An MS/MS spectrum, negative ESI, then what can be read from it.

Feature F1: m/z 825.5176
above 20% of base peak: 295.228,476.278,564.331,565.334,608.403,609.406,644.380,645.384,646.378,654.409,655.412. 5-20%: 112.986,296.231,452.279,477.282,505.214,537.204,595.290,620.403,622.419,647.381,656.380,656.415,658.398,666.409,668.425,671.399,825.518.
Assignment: Unassigned.
